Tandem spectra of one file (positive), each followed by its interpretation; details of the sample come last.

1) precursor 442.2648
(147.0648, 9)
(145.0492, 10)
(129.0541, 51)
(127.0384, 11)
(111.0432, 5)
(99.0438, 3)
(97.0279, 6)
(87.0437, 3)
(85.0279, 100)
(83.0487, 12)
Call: Likely formula C19H36O10 ([M+NH4]+, ion C19H40NO10+). Likely class: Fatty Acyls. Confidence 0.99. tR 9.8 min.
Peaks: 83.0487 = C5H7O+ | 85.0279 = C4H5O2+ | 97.0279 = C5H5O2+ | 111.0432 = C6H7O2+ | 127.0384 = C6H7O3+ | 129.0541 = C6H9O3+ | 145.0492 = C6H9O4+ | 147.0648 = C6H11O4+

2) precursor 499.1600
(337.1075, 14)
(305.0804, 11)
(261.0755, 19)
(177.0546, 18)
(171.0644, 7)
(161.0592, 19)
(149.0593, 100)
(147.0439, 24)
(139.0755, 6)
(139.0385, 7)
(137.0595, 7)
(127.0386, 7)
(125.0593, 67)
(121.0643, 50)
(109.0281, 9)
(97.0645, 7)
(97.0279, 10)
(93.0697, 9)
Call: The ion is C26H27O10+. This ion alone may not settle the call. Confidence 0.91. tR 9.8 min.
Peaks: 93.0697 = C7H9+ | 97.0279 = C5H5O2+ | 97.0645 = C6H9O+ | 109.0281 = C6H5O2+ | 121.0643 = C8H9O+ | 125.0593 = C7H9O2+ | 127.0386 = C6H7O3+ | 137.0595 = C8H9O2+ | 139.0385 = C7H7O3+ | 139.0755 = C8H11O2+ | 147.0439 = C9H7O2+ | 149.0593 = C9H9O2+ | 161.0592 = C10H9O2+ | 171.0644 = C8H11O4+ | 177.0546 = C10H9O3+ | 261.0755 = C14H13O5+ | 305.0804 = C19H13O4+ loss of C7H14O6

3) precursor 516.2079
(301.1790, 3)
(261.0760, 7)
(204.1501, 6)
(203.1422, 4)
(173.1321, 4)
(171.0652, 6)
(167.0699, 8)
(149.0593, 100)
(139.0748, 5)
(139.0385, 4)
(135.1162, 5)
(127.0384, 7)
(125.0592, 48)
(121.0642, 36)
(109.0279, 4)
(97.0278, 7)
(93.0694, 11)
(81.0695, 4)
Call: Likely formula C23H30O12 ([M+NH4]+, ion C23H34NO12+). Confidence 0.99. tR 9.8 min.
Peaks: 93.0694 = C7H9+ | 97.0278 = C5H5O2+ | 109.0279 = C6H5O2+ | 121.0642 = C8H9O+ | 125.0592 = C7H9O2+ | 127.0384 = C6H7O3+ | 135.1162 = C10H15+ | 139.0385 = C7H7O3+ | 139.0748 = C8H11O2+ | 149.0593 = C9H9O2+ | 167.0699 = C9H11O3+ | 171.0652 = C8H11O4+ | 173.1321 = C13H17+

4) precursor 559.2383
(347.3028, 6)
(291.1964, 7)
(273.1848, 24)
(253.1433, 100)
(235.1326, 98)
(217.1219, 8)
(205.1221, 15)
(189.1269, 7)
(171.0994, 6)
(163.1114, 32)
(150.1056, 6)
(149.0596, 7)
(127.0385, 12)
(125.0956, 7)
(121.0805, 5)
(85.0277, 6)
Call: The ion is C26H39O13+. Confidence 0.99. tR 9.7 min.
Peaks: 85.0277 = C4H5O2+ | 125.0956 = C8H13O+ | 127.0385 = C6H7O3+ | 149.0596 = C9H9O2+ | 163.1114 = C11H15O+ | 189.1269 = C13H17O+ | 205.1221 = C13H17O2+ | 217.1219 = C14H17O2+ | 235.1326 = C14H19O3+ | 253.1433 = C14H21O4+ | 273.1848 = C18H25O2+

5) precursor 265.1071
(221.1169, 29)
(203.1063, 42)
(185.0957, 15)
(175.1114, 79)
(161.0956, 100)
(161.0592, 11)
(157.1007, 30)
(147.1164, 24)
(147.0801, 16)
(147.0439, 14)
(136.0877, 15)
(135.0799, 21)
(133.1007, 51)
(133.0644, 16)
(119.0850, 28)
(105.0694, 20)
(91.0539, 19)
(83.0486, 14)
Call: The ion is C14H17O5+. Confidence 0.99. tR 9.6 min.
Peaks: 83.0486 = C5H7O+ loss of C9H10O4 | 91.0539 = C7H7+ loss of C7H10O5 | 105.0694 = C8H9+ loss of C6H8O5 | 119.0850 = C9H11+ loss of C5H6O5 | 133.0644 = C9H9O+ loss of C5H8O4 | 133.1007 = C10H13+ loss of C4H4O5 | 135.0799 = C9H11O+ loss of C5H6O4 | 136.0877 = C9H12O+• | 147.0439 = C9H7O2+ loss of C5H10O3 | 147.0801 = C10H11O+ loss of C4H6O4 | 147.1164 = C11H15+ loss of C3H2O5 | 157.1007 = C12H13+ loss of C2H4O5 | 161.0592 = C10H9O2+ loss of C4H8O3 | 161.0956 = C11H13O+ loss of C3H4O4 | 175.1114 = C12H15O+ loss of C2H2O4 | 185.0957 = C13H13O+ loss of CH4O4 | 203.1063 = C13H15O2+ loss of CH2O3 | 221.1169 = C13H17O3+ loss of CO2

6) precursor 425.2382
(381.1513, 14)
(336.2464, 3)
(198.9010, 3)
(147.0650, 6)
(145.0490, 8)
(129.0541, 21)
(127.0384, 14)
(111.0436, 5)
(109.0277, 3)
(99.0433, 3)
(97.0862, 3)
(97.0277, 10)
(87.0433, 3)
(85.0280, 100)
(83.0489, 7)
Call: Likely formula C19H36O10 ([M+H]+, ion C19H37O10+). Confidence 0.95. tR 9.8 min.
Peaks: 83.0489 = C5H7O+ | 85.0280 = C4H5O2+ | 97.0277 = C5H5O2+ | 111.0436 = C6H7O2+ | 127.0384 = C6H7O3+ | 129.0541 = C6H9O3+ | 145.0490 = C6H9O4+ | 147.0650 = C6H11O4+

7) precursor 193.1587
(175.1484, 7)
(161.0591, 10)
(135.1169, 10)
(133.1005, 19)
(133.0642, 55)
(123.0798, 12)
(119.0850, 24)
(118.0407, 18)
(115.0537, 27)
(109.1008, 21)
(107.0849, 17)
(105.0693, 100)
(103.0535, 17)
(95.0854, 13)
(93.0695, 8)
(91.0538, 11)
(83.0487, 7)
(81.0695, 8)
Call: The ion is C13H21O+. Confidence 1.00. tR 9.8 min.
Peaks: 81.0695 = C6H9+ loss of C7H12O | 83.0487 = C5H7O+ loss of C8H14 | 91.0538 = C7H7+ loss of C6H14O | 93.0695 = C7H9+ loss of C6H12O | 95.0854 = C7H11+ loss of C6H10O | 103.0535 = C8H7+ loss of C5H14O | 105.0693 = C8H9+ loss of C5H12O | 107.0849 = C8H11+ loss of C5H10O | 109.1008 = C8H13+ loss of C5H8O | 119.0850 = C9H11+ loss of C4H10O | 123.0798 = C8H11O+ loss of C5H10 | 133.1005 = C10H13+ loss of C3H8O | 135.1169 = C10H15+ loss of C3H6O | 175.1484 = C13H19+ loss of H2O

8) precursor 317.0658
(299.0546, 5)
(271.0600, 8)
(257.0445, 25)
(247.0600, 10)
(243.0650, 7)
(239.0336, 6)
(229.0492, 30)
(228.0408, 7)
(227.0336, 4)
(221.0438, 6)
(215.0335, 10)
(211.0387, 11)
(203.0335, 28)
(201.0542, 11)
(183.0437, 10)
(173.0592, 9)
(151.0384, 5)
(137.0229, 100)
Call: The ion is C16H13O7+. Confidence 1.00. tR 9.6 min.
Peaks: 137.0229 = C7H5O3+ loss of C9H8O4 | 151.0384 = C8H7O3+ loss of C8H6O4 | 173.0592 = C11H9O2+ loss of C5H4O5 | 183.0437 = C12H7O2+ loss of C4H6O5 | 201.0542 = C12H9O3+ loss of C4H4O4 | 203.0335 = C11H7O4+ loss of C5H6O3 | 211.0387 = C13H7O3+ loss of C3H6O4 | 215.0335 = C12H7O4+ loss of C4H6O3 | 221.0438 = C11H9O5+ loss of C5H4O2 | 227.0336 = C13H7O4+ loss of C3H6O3 | 229.0492 = C13H9O4+ loss of C3H4O3 | 243.0650 = C14H11O4+ loss of C2H2O3 | 247.0600 = C13H11O5+ loss of C3H2O2 | 257.0445 = C14H9O5+ loss of C2H4O2 | 271.0600 = C15H11O5+ loss of CH2O2 | 299.0546 = C16H11O6+ loss of H2O

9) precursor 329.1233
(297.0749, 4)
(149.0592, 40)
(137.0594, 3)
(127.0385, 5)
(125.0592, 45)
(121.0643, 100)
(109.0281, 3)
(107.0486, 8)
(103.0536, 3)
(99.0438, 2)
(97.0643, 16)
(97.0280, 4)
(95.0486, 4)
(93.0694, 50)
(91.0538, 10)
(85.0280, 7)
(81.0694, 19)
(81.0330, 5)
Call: The ion is C15H21O8+. Likely class: Prenol lipids. Confidence 1.00. tR 9.6 min.
Peaks: 81.0330 = C5H5O+ | 81.0694 = C6H9+ | 85.0280 = C4H5O2+ | 91.0538 = C7H7+ | 93.0694 = C7H9+ | 95.0486 = C6H7O+ | 97.0280 = C5H5O2+ | 97.0643 = C6H9O+ | 107.0486 = C7H7O+ | 121.0643 = C8H9O+ | 125.0592 = C7H9O2+ | 127.0385 = C6H7O3+ | 149.0592 = C9H9O2+ loss of C6H12O6
Possible structures for C15H22O9 [M+H-H2O]+ (probability): 49% aucubin, OCC1=CC(O)C2C=COC(OC3OC(CO)C(O)C(O)C3O)C12 | 51% other

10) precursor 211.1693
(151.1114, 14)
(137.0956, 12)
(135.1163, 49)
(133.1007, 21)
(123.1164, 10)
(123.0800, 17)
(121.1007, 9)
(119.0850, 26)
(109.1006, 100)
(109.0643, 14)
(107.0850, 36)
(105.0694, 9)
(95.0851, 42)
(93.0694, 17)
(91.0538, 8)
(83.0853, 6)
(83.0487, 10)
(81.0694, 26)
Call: The ion is C13H23O2+. Confidence 1.00. tR 9.7 min.
Peaks: 81.0694 = C6H9+ loss of C7H14O2 | 83.0487 = C5H7O+ loss of C8H16O | 83.0853 = C6H11+ loss of C7H12O2 | 91.0538 = C7H7+ loss of C6H16O2 | 93.0694 = C7H9+ loss of C6H14O2 | 95.0851 = C7H11+ loss of C6H12O2 | 105.0694 = C8H9+ loss of C5H14O2 | 107.0850 = C8H11+ loss of C5H12O2 | 109.0643 = C7H9O+ loss of C6H14O | 109.1006 = C8H13+ loss of C5H10O2 | 121.1007 = C9H13+ loss of C4H10O2 | 123.0800 = C8H11O+ loss of C5H12O | 123.1164 = C9H15+ loss of C4H8O2 | 133.1007 = C10H13+ loss of C3H10O2 | 135.1163 = C10H15+ loss of C3H8O2 | 137.0956 = C9H13O+ loss of C4H10O | 151.1114 = C10H15O+ loss of C3H8O

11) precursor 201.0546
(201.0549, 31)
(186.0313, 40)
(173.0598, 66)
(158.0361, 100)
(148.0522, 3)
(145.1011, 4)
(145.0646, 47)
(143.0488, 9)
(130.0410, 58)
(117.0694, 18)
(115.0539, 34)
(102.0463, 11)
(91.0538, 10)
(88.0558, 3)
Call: The ion is C12H9O3+. Confidence 1.00. tR 9.7 min.
Peaks: 102.0463 = C8H6+• | 115.0539 = C9H7+ loss of C3H2O3 | 117.0694 = C9H9+ loss of C3O3 | 130.0410 = C9H6O+• | 143.0488 = C10H7O+ loss of C2H2O2 | 145.0646 = C10H9O+ loss of C2O2 | 158.0361 = C10H6O2+• | 173.0598 = C11H9O2+ loss of CO | 186.0313 = C11H6O3+• | 201.0549 = C12H9O3+ precursor

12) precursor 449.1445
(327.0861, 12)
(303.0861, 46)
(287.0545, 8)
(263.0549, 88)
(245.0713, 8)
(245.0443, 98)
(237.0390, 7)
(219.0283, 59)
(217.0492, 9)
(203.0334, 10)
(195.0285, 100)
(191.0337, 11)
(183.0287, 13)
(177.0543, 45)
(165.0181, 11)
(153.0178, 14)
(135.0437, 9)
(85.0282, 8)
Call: Likely formula C22H24O10 ([M+H]+, ion C22H25O10+). Likely class: Flavonoids. Confidence 0.98. tR 9.6 min.
Peaks: 85.0282 = C4H5O2+ | 135.0437 = C8H7O2+ | 153.0178 = C7H5O4+ | 165.0181 = C8H5O4+ | 177.0543 = C10H9O3+ | 183.0287 = C8H7O5+ | 191.0337 = C10H7O4+ | 195.0285 = C9H7O5+ | 203.0334 = C11H7O4+ | 217.0492 = C12H9O4+ | 219.0283 = C11H7O5+ | 237.0390 = C11H9O6+ | 245.0443 = C13H9O5+ | 263.0549 = C13H11O6+ loss of C9H14O4 | 287.0545 = C15H11O6+ loss of C7H14O4 | 303.0861 = C16H15O6+ loss of C6H10O4 | 327.0861 = C18H15O6+ loss of C4H10O4

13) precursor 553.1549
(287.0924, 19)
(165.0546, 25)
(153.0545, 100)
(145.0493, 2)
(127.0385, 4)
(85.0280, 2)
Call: The ion is C25H29O14+. Likely class: Flavonoids. Confidence 1.00. tR 9.7 min.
Peaks: 127.0385 = C6H7O3+ | 153.0545 = C8H9O3+ | 165.0546 = C9H9O3+

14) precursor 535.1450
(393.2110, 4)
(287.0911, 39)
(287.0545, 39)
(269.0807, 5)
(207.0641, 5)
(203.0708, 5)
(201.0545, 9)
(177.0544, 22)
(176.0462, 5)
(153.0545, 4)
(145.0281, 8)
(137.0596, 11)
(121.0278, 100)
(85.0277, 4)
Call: Tentative composition C25H27O13+. Confidence 0.78. tR 9.8 min.
Peaks: 85.0277 = C4H5O2+ | 121.0278 = C7H5O2+ | 137.0596 = C8H9O2+ | 145.0281 = C9H5O2+ | 153.0545 = C8H9O3+ | 177.0544 = C10H9O3+ | 201.0545 = C12H9O3+ | 207.0641 = C11H11O4+ | 269.0807 = C16H13O4+ | 287.0545 = C15H11O6+ | 287.0911 = C16H15O5+

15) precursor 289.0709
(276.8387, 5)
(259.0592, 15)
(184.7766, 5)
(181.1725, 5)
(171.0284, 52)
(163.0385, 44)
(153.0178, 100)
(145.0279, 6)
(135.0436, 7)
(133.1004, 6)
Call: The ion is C15H13O6+. Likely class: Linear 1,3-diarylpropanoids. Confidence 1.00. tR 9.7 min.
Peaks: 135.0436 = C8H7O2+ loss of C7H6O4 | 145.0279 = C9H5O2+ loss of C6H8O4 | 153.0178 = C7H5O4+ loss of C8H8O2 | 163.0385 = C9H7O3+ loss of C6H6O3 | 171.0284 = C7H7O5+ loss of C8H6O | 259.0592 = C14H11O5+ loss of CH2O

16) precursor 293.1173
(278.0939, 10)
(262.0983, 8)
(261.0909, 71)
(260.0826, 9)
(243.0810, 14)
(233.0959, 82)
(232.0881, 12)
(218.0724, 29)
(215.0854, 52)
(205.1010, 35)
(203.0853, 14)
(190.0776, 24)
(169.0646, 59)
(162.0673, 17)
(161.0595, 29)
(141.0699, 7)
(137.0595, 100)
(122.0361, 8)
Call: The ion is C19H17O3+. Confidence 1.00. tR 9.6 min.
Peaks: 137.0595 = C8H9O2+ loss of C11H8O | 141.0699 = C11H9+ loss of C8H8O3 | 161.0595 = C10H9O2+ loss of C9H8O | 162.0673 = C10H10O2+• | 169.0646 = C12H9O+ loss of C7H8O2 | 190.0776 = C15H10+• | 203.0853 = C16H11+ loss of C3H6O3 | 205.1010 = C16H13+ loss of C3H4O3 | 215.0854 = C17H11+ loss of C2H6O3 | 218.0724 = C16H10O+• | 232.0881 = C17H12O+• | 233.0959 = C17H13O+ loss of C2H4O2 | 261.0909 = C18H13O2+ loss of CH4O

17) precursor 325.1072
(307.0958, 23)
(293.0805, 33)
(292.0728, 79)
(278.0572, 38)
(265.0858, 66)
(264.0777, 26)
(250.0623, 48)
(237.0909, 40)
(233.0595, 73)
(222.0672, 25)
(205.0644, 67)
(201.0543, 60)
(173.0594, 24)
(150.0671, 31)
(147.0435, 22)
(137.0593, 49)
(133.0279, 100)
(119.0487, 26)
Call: The ion is C19H17O5+. Confidence 1.00. tR 9.7 min.
Peaks: 119.0487 = C8H7O+ | 133.0279 = C8H5O2+ loss of C11H12O3 | 137.0593 = C8H9O2+ loss of C11H8O3 | 147.0435 = C9H7O2+ loss of C10H10O3 | 150.0671 = C9H10O2+• | 173.0594 = C11H9O2+ loss of C8H8O3 | 201.0543 = C12H9O3+ loss of C7H8O2 | 205.0644 = C15H9O+ loss of C4H8O4 | 222.0672 = C15H10O2+• | 233.0595 = C16H9O2+ loss of C3H8O3 | 237.0909 = C16H13O2+ loss of C3H4O3 | 250.0623 = C16H10O3+• | 264.0777 = C17H12O3+• | 265.0858 = C17H13O3+ loss of C2H4O2 | 278.0572 = C17H10O4+• | 292.0728 = C18H12O4+• | 293.0805 = C18H13O4+ loss of CH4O | 307.0958 = C19H15O4+ loss of H2O

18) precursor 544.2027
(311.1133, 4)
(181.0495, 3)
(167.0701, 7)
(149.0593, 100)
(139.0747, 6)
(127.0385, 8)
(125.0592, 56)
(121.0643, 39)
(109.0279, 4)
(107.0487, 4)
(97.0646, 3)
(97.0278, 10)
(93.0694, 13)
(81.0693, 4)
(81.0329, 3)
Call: Likely formula C24H30O13 ([M+NH4]+, ion C24H34NO13+). Confidence 0.99. tR 9.7 min.
Peaks: 93.0694 = C7H9+ | 97.0278 = C5H5O2+ | 109.0279 = C6H5O2+ | 121.0643 = C8H9O+ | 125.0592 = C7H9O2+ | 127.0385 = C6H7O3+ | 139.0747 = C8H11O2+ | 149.0593 = C9H9O2+ | 167.0701 = C9H11O3+

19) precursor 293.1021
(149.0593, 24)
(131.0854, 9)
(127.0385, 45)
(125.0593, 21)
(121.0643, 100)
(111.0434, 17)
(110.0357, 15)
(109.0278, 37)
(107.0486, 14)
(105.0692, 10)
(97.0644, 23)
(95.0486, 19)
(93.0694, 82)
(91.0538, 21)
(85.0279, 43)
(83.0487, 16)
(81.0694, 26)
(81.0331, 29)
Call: Likely formula C15H16O6 ([M+H]+, ion C15H17O6+). Confidence 0.84. tR 9.8 min.
Peaks: 81.0331 = C5H5O+ | 81.0694 = C6H9+ | 83.0487 = C5H7O+ | 85.0279 = C4H5O2+ | 91.0538 = C7H7+ | 93.0694 = C7H9+ | 95.0486 = C6H7O+ loss of C9H10O5 | 97.0644 = C6H9O+ loss of C9H8O5 | 105.0692 = C8H9+ loss of C7H8O6 | 107.0486 = C7H7O+ loss of C8H10O5 | 109.0278 = C6H5O2+ loss of C9H12O4 | 110.0357 = C6H6O2+• | 111.0434 = C6H7O2+ loss of C9H10O4 | 121.0643 = C8H9O+ loss of C7H8O5 | 125.0593 = C7H9O2+ loss of C8H8O4 | 127.0385 = C6H7O3+ loss of C9H10O3 | 131.0854 = C10H11+ loss of C5H6O6 | 149.0593 = C9H9O2+ loss of C6H8O4
Possible structures for C15H16O6 [M+H]+ (probability): 7% CCC(c1c(O)cc(C)oc1=O)c1c(O)cc(C)oc1=O | 3% CC(C)(c1c(O)cc(O)cc1O)c1c(O)cc(O)cc1O | 90% other

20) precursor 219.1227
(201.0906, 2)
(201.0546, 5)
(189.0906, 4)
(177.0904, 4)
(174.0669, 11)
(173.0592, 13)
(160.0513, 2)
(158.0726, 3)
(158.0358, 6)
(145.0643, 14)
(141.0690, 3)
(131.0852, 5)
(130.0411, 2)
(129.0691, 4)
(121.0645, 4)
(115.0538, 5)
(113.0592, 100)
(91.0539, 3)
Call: Likely formula C10H18O5 ([M+H]+, ion C10H19O5+). Confidence 0.97. tR 9.7 min.
Peaks: 113.0592 = C6H9O2+ loss of C4H10O3 | 115.0538 = C9H7+ loss of CH12O5 | 129.0691 = C10H9+ loss of H10O5
Possible structures for C10H18O5 [M+H]+ (probability): 9% 2-[2-(2-hydroxyethoxy)ethoxy]ethyl 2-methylprop-2-enoate, C=C(C)C(=O)OCCOCCOCCO | 5% O=C(OCCOCCOCCO)C1CC1 (in silico) | 86% other

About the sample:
Source: Sorghum bicolor
Acquired on: Orbitrap Fusion
Study design: Sorghum root metabolomics in response to colonization by arbuscular mycorrhizal fungi. Two sorghum accessions were inoculated with different mycorrhizal species or a mixture, and compared with non-inoculated roots.
Preparation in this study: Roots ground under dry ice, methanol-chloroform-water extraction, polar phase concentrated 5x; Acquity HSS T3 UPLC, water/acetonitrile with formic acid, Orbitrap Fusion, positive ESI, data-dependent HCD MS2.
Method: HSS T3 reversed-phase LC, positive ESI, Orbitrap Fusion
Material: root
Strain: accession PI29
Title: Sorghum Root Metabolomics
